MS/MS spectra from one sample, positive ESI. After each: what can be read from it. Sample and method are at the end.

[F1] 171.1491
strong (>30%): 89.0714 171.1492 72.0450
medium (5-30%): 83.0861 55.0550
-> Likely formula C9H18N2O ([M+H]+, ion C9H19N2O+). Confidence 0.91. RT 14.3 min.
Chance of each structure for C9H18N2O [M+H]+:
  3-Cyclohexyl-1,1-dimethylurea, CN(C)C(=O)NC1CCCCC1, p=0.28
  none of these, p=0.72
Annotated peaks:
  171.1492 C9H19N2O+ precursor
  89.0714 C3H9N2O+
  83.0861 C6H11+
  72.0450 C3H6NO+
  55.0550 C4H7+

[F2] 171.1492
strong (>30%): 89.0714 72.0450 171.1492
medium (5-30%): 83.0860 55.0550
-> Likely formula C9H18N2O ([M+H]+, ion C9H19N2O+). Confidence 0.90. RT 14.1 min.
Chance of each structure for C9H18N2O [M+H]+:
  3-Cyclohexyl-1,1-dimethylurea, CN(C)C(=O)NC1CCCCC1, p=0.28
  none of these, p=0.72
Annotated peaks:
  171.1492 C9H19N2O+ precursor
  89.0714 C3H9N2O+
  83.0860 C6H11+
  72.0450 C3H6NO+
  55.0550 C4H7+

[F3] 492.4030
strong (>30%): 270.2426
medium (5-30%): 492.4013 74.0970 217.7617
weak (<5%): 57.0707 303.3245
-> Likely formula C28H55NO4 ([M+Na]+, ion C28H55NNaO4+). Another ion of the same compound would help confirm this. Confidence 0.93. RT 14.2 min.
Annotated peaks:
  492.4013 C28H55NNaO4+ precursor
  270.2426 C16H32NO2+
  74.0970 C4H12N+

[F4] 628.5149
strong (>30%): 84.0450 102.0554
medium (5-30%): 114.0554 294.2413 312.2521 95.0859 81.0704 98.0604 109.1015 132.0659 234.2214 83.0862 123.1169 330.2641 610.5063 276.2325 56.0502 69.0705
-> C36H70NO7+ fits the precursor and fragments; [M+H]+ of C36H69NO7. Structure not assigned. RT 14.1 min.
Annotated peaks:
  610.5063 C36H68NO6+
  330.2641 C18H36NO4+
  276.2325 C18H30NO+
  234.2214 C16H28N+
  132.0659 C5H10NO3+
  123.1169 C9H15+
  114.0554 C5H8NO2+
  109.1015 C8H13+
  102.0554 C4H8NO2+
  98.0604 C5H8NO+
  95.0859 C7H11+
  84.0450 C4H6NO+
  83.0862 C6H11+
  81.0704 C6H9+
  69.0705 C5H9+
  56.0502 C3H6N+

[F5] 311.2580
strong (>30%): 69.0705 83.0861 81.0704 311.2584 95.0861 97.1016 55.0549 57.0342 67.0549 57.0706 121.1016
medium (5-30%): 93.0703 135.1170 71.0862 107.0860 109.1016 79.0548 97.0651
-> Ion formula C19H35O3+; adduct and structure open. Confidence 1.00. RT 14.1 min.
Annotated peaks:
  311.2584 C19H35O3+ precursor
  135.1170 C10H15+
  121.1016 C9H13+
  109.1016 C8H13+
  107.0860 C8H11+
  97.1016 C7H13+
  97.0651 C6H9O+
  95.0861 C7H11+
  93.0703 C7H9+
  83.0861 C6H11+
  81.0704 C6H9+
  79.0548 C6H7+
  71.0862 C5H11+
  69.0705 C5H9+
  67.0549 C5H7+
  57.0706 C4H9+
  57.0342 C3H5O+
  55.0549 C4H7+

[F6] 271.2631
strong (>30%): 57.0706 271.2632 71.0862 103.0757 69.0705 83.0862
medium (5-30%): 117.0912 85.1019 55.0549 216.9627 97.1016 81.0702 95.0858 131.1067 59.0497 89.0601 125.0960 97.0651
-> Likely formula C17H34O2 ([M+H]+, ion C17H35O2+). Class: Fatty Acyls. Confidence 0.99. RT 14.1 min.
Chance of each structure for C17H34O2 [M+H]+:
  Methyl hexadecanoate, CCCCCCCCCCCCCCCC(=O)OC, p=0.38
  none of these, p=0.62
Annotated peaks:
  271.2632 C17H35O2+ precursor
  131.1067 C7H15O2+
  125.0960 C8H13O+
  117.0912 C6H13O2+
  103.0757 C5H11O2+
  97.1016 C7H13+
  97.0651 C6H9O+
  95.0858 C7H11+
  85.1019 C6H13+
  83.0862 C6H11+
  81.0702 C6H9+
  71.0862 C5H11+
  69.0705 C5H9+
  59.0497 C3H7O+
  57.0706 C4H9+
  55.0549 C4H7+

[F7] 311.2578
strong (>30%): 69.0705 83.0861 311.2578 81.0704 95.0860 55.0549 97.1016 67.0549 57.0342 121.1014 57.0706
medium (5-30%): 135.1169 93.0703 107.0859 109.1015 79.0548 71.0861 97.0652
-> Ion formula C19H35O3+; adduct and structure open. Confidence 1.00. RT 14.2 min.
Annotated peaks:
  311.2578 C19H35O3+ precursor
  135.1169 C10H15+
  121.1014 C9H13+
  109.1015 C8H13+
  107.0859 C8H11+
  97.1016 C7H13+
  97.0652 C6H9O+
  95.0860 C7H11+
  93.0703 C7H9+
  83.0861 C6H11+
  81.0704 C6H9+
  79.0548 C6H7+
  71.0861 C5H11+
  69.0705 C5H9+
  67.0549 C5H7+
  57.0706 C4H9+
  57.0342 C3H5O+
  55.0549 C4H7+

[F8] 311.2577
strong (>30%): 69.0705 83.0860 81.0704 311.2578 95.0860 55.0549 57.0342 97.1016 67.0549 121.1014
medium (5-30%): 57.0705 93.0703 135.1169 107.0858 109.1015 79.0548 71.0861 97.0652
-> Ion formula C19H35O3+; adduct and structure open. Confidence 1.00. RT 14.4 min.
Annotated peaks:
  311.2578 C19H35O3+ precursor
  135.1169 C10H15+
  121.1014 C9H13+
  109.1015 C8H13+
  107.0858 C8H11+
  97.1016 C7H13+
  97.0652 C6H9O+
  95.0860 C7H11+
  93.0703 C7H9+
  83.0860 C6H11+
  81.0704 C6H9+
  79.0548 C6H7+
  71.0861 C5H11+
  69.0705 C5H9+
  67.0549 C5H7+
  57.0705 C4H9+
  57.0342 C3H5O+
  55.0549 C4H7+

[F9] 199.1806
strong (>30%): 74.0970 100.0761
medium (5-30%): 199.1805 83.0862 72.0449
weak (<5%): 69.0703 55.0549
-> Likely formula C11H22N2O ([M+H]+, ion C11H23N2O+). Class: Organic carbonic acids and derivatives. Confidence 0.96. RT 14.1 min.
Chance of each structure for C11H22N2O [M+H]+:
  3-cyclohexyl-1,1-diethylurea, CCN(CC)C(=O)NC1CCCCC1, p=0.20
  none of these, p=0.80
Annotated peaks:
  199.1805 C11H23N2O+ precursor
  100.0761 C5H10NO+
  83.0862 C6H11+
  74.0970 C4H12N+
  72.0449 C3H6NO+

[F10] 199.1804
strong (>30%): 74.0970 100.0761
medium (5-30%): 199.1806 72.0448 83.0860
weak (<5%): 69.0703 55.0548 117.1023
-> Likely formula C11H22N2O ([M+H]+, ion C11H23N2O+). Confidence 0.96. RT 14.4 min.
Chance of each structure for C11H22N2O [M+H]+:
  3-cyclohexyl-1,1-diethylurea, CCN(CC)C(=O)NC1CCCCC1, p=0.20
  none of these, p=0.80
Annotated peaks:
  199.1806 C11H23N2O+ precursor
  100.0761 C5H10NO+
  83.0860 C6H11+
  74.0970 C4H12N+
  72.0448 C3H6NO+

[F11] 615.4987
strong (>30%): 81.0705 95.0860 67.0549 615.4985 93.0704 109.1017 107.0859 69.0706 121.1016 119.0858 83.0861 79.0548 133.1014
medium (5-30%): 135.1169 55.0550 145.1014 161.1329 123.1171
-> Ion formula C39H67O5+; adduct and structure open. Confidence 0.99. RT 13.9 min.
Annotated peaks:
  615.4985 C39H67O5+ precursor
  161.1329 C12H17+
  145.1014 C11H13+
  135.1169 C10H15+
  133.1014 C10H13+
  123.1171 C9H15+
  121.1016 C9H13+
  119.0858 C9H11+
  109.1017 C8H13+
  107.0859 C8H11+
  95.0860 C7H11+
  93.0704 C7H9+
  83.0861 C6H11+
  81.0705 C6H9+
  79.0548 C6H7+
  69.0706 C5H9+
  67.0549 C5H7+
  55.0550 C4H7+

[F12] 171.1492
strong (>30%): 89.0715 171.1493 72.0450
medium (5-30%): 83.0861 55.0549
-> Likely formula C9H18N2O ([M+H]+, ion C9H19N2O+). Confidence 0.91. RT 14.2 min.
Chance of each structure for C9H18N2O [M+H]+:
  3-Cyclohexyl-1,1-dimethylurea, CN(C)C(=O)NC1CCCCC1, p=0.28
  none of these, p=0.72
Annotated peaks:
  171.1493 C9H19N2O+ precursor
  89.0715 C3H9N2O+
  83.0861 C6H11+
  72.0450 C3H6NO+
  55.0549 C4H7+

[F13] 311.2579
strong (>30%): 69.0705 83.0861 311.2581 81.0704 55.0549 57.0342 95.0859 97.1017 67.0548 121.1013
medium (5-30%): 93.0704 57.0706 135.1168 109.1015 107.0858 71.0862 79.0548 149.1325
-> Ion formula C19H35O3+; adduct and structure open. Confidence 1.00. RT 14.5 min.
Annotated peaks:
  311.2581 C19H35O3+ precursor
  149.1325 C11H17+
  135.1168 C10H15+
  121.1013 C9H13+
  109.1015 C8H13+
  107.0858 C8H11+
  97.1017 C7H13+
  95.0859 C7H11+
  93.0704 C7H9+
  83.0861 C6H11+
  81.0704 C6H9+
  79.0548 C6H7+
  71.0862 C5H11+
  69.0705 C5H9+
  67.0548 C5H7+
  57.0706 C4H9+
  57.0342 C3H5O+
  55.0549 C4H7+

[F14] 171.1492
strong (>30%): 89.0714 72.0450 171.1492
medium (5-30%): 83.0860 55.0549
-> Likely formula C9H18N2O ([M+H]+, ion C9H19N2O+). Confidence 0.91. RT 13.9 min.
Chance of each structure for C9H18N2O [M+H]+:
  3-Cyclohexyl-1,1-dimethylurea, CN(C)C(=O)NC1CCCCC1, p=0.28
  none of these, p=0.72
Annotated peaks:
  171.1492 C9H19N2O+ precursor
  89.0714 C3H9N2O+
  83.0860 C6H11+
  72.0450 C3H6NO+
  55.0549 C4H7+

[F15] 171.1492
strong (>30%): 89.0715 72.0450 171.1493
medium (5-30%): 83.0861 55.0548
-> Likely formula C9H18N2O ([M+H]+, ion C9H19N2O+). Confidence 0.91. RT 14.0 min.
Chance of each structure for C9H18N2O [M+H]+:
  3-Cyclohexyl-1,1-dimethylurea, CN(C)C(=O)NC1CCCCC1, p=0.28
  none of these, p=0.72
Annotated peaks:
  171.1493 C9H19N2O+ precursor
  89.0715 C3H9N2O+
  83.0861 C6H11+
  72.0450 C3H6NO+
  55.0548 C4H7+

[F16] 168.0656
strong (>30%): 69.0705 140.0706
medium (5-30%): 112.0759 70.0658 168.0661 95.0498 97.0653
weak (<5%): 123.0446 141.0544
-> Ion formula C8H10NO3+; adduct and structure open. Confidence 0.99. RT 14.0 min.
Annotated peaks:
  168.0661 C8H10NO3+ precursor
  140.0706 C7H10NO2+
  112.0759 C6H10NO+
  97.0653 C6H9O+
  95.0498 C6H7O+
  70.0658 C4H8N+
  69.0705 C5H9+

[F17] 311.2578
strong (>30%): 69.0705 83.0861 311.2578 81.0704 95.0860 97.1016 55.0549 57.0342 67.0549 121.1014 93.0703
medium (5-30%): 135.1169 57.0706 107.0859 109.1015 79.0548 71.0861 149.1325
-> Ion formula C19H35O3+; adduct and structure open. Confidence 1.00. RT 14.3 min.
Annotated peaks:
  311.2578 C19H35O3+ precursor
  149.1325 C11H17+
  135.1169 C10H15+
  121.1014 C9H13+
  109.1015 C8H13+
  107.0859 C8H11+
  97.1016 C7H13+
  95.0860 C7H11+
  93.0703 C7H9+
  83.0861 C6H11+
  81.0704 C6H9+
  79.0548 C6H7+
  71.0861 C5H11+
  69.0705 C5H9+
  67.0549 C5H7+
  57.0706 C4H9+
  57.0342 C3H5O+
  55.0549 C4H7+

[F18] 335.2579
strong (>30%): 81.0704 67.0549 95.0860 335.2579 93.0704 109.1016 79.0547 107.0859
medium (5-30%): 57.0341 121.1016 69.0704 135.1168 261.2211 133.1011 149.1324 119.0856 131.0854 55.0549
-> Ion formula C21H35O3+; adduct and structure open. Confidence 1.00. RT 13.8 min.
Annotated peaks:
  335.2579 C21H35O3+ precursor
  261.2211 C18H29O+
  149.1324 C11H17+
  135.1168 C10H15+
  133.1011 C10H13+
  131.0854 C10H11+
  121.1016 C9H13+
  119.0856 C9H11+
  109.1016 C8H13+
  107.0859 C8H11+
  95.0860 C7H11+
  93.0704 C7H9+
  81.0704 C6H9+
  79.0547 C6H7+
  69.0704 C5H9+
  67.0549 C5H7+
  57.0341 C3H5O+
  55.0549 C4H7+

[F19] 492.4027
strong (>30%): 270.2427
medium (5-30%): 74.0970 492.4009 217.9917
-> Likely formula C28H55NO4 ([M+Na]+, ion C28H55NNaO4+). Another ion of the same compound would help confirm this. Confidence 0.92. RT 14.3 min.
Annotated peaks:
  492.4009 C28H55NNaO4+ precursor
  270.2427 C16H32NO2+
  74.0970 C4H12N+

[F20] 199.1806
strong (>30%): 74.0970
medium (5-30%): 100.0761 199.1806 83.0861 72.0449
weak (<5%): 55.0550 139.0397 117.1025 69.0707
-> Likely formula C11H22N2O ([M+H]+, ion C11H23N2O+). Class: Organic carbonic acids and derivatives. Confidence 0.96. RT 14.0 min.
Chance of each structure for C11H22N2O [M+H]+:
  3-cyclohexyl-1,1-diethylurea, CCN(CC)C(=O)NC1CCCCC1, p=0.20
  none of these, p=0.80
Annotated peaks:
  199.1806 C11H23N2O+ precursor
  100.0761 C5H10NO+
  83.0861 C6H11+
  74.0970 C4H12N+
  72.0449 C3H6NO+

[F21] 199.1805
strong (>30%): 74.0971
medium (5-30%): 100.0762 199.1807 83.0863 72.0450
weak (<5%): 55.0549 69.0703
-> Likely formula C11H22N2O ([M+H]+, ion C11H23N2O+). Confidence 0.96. RT 13.9 min.
Chance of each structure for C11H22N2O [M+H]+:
  3-cyclohexyl-1,1-diethylurea, CCN(CC)C(=O)NC1CCCCC1, p=0.20
  none of these, p=0.80
Annotated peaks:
  199.1807 C11H23N2O+ precursor
  100.0762 C5H10NO+
  83.0863 C6H11+
  74.0971 C4H12N+
  72.0450 C3H6NO+

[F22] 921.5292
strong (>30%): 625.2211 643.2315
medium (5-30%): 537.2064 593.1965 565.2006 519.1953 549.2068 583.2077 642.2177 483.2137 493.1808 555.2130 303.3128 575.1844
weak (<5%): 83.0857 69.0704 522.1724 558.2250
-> Not annotated. RT 13.9 min.

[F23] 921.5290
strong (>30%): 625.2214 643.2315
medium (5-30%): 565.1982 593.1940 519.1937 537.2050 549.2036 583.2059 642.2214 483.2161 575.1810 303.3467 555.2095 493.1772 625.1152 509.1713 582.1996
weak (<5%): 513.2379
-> Unknown. RT 14.1 min.

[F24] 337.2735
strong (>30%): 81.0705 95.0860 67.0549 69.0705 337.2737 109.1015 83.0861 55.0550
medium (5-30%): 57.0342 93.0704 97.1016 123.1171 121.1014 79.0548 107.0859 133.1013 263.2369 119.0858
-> [M+H-H2O]+ of MG 18:2, C21H38O4. Confidence 0.91. RT 14.4 min.
Annotated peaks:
  337.2737 C21H37O3+ precursor
  263.2369 C18H31O+
  133.1013 C10H13+
  123.1171 C9H15+
  121.1014 C9H13+
  119.0858 C9H11+
  109.1015 C8H13+
  107.0859 C8H11+
  97.1016 C7H13+
  95.0860 C7H11+
  93.0704 C7H9+
  83.0861 C6H11+
  81.0705 C6H9+
  79.0548 C6H7+
  69.0705 C5H9+
  67.0549 C5H7+
  57.0342 C3H5O+
  55.0550 C4H7+

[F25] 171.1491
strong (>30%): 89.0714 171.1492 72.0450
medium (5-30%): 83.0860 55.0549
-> Likely formula C9H18N2O ([M+H]+, ion C9H19N2O+). Confidence 0.91. RT 14.4 min.
Chance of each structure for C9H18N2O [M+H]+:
  3-Cyclohexyl-1,1-dimethylurea, CN(C)C(=O)NC1CCCCC1, p=0.28
  none of these, p=0.72
Annotated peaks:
  171.1492 C9H19N2O+ precursor
  89.0714 C3H9N2O+
  83.0860 C6H11+
  72.0450 C3H6NO+
  55.0549 C4H7+

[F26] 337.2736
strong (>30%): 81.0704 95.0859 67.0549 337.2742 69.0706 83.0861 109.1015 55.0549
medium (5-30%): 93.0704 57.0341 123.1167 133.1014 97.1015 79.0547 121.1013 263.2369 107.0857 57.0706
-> [M+H-H2O]+ of MG 18:2, C21H38O4. Confidence 0.91. RT 14.2 min.
Annotated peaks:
  337.2742 C21H37O3+ precursor
  263.2369 C18H31O+
  133.1014 C10H13+
  123.1167 C9H15+
  121.1013 C9H13+
  109.1015 C8H13+
  107.0857 C8H11+
  97.1015 C7H13+
  95.0859 C7H11+
  93.0704 C7H9+
  83.0861 C6H11+
  81.0704 C6H9+
  79.0547 C6H7+
  69.0706 C5H9+
  67.0549 C5H7+
  57.0706 C4H9+
  57.0341 C3H5O+
  55.0549 C4H7+

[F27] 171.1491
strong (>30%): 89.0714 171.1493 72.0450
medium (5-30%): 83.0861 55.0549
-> Likely formula C9H18N2O ([M+H]+, ion C9H19N2O+). Confidence 0.91. RT 13.8 min.
Chance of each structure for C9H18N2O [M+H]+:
  3-Cyclohexyl-1,1-dimethylurea, CN(C)C(=O)NC1CCCCC1, p=0.28
  none of these, p=0.72
Annotated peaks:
  171.1493 C9H19N2O+ precursor
  89.0714 C3H9N2O+
  83.0861 C6H11+
  72.0450 C3H6NO+
  55.0549 C4H7+

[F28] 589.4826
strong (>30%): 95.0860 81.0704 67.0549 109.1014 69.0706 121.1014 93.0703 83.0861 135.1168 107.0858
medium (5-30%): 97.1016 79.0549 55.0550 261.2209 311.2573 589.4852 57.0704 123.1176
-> Best ion formula, uncertain: C37H65O5+. RT 13.8 min.
Annotated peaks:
  589.4852 C37H65O5+ precursor
  135.1168 C10H15+
  123.1176 C9H15+
  121.1014 C9H13+
  109.1014 C8H13+
  107.0858 C8H11+
  97.1016 C7H13+
  95.0860 C7H11+
  93.0703 C7H9+
  83.0861 C6H11+
  81.0704 C6H9+
  79.0549 C6H7+
  69.0706 C5H9+
  67.0549 C5H7+
  57.0704 C4H9+
  55.0550 C4H7+

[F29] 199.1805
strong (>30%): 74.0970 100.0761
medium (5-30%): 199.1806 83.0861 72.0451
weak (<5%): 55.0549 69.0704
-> Likely formula C11H22N2O ([M+H]+, ion C11H23N2O+). Confidence 0.96. RT 13.8 min.
Chance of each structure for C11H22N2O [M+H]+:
  3-cyclohexyl-1,1-diethylurea, CCN(CC)C(=O)NC1CCCCC1, p=0.20
  none of these, p=0.80
Annotated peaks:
  199.1806 C11H23N2O+ precursor
  100.0761 C5H10NO+
  83.0861 C6H11+
  74.0970 C4H12N+
  72.0451 C3H6NO+

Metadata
Source: Phormidium molle SAG 26.99
Mass spectrometer: Q Exactive HF
Extract: methanol-water (4:1)
Material: cell pellet
Method: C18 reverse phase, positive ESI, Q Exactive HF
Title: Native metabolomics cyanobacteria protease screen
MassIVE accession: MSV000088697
